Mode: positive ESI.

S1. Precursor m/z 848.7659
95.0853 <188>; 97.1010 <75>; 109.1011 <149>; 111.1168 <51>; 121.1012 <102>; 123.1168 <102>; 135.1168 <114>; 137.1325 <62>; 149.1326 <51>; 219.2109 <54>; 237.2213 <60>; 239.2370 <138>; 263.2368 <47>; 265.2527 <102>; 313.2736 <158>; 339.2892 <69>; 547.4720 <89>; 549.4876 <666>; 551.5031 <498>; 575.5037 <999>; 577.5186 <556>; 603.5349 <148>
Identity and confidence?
Level 3: TG 50:2 | C53H98O6 | [M+NH4]+. RT = 4247 s

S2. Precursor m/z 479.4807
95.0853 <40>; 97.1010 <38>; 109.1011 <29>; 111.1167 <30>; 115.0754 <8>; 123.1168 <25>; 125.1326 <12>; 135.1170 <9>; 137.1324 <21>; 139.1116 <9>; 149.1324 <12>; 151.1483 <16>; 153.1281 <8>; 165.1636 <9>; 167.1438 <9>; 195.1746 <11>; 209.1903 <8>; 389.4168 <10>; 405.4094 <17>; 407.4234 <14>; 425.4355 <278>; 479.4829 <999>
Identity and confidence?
Composition C32H63O2+; not identified further. Likely class: Fatty Acyls. RT = 4251 s

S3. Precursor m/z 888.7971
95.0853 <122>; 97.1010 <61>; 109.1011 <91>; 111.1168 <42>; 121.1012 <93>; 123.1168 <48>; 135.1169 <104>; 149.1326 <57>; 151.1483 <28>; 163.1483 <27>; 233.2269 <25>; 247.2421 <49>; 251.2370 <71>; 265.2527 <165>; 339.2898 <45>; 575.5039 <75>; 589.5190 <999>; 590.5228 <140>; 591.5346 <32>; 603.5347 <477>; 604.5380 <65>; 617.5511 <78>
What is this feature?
[M+NH4]+ of TG 53:3, C56H102O6 (rule-based lipid annotation). Sum composition; the individual chains are not resolved. RT = 4252 s

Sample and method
Organism: Homo sapiens
Acquired on: LTQ Orbitrap Velos
Sample: method: lipidomics, positive mode; treatment: MERS-CoV expressing RFP infection; time: 18 hours; material: Calu-3 2B4 cells
Dataset: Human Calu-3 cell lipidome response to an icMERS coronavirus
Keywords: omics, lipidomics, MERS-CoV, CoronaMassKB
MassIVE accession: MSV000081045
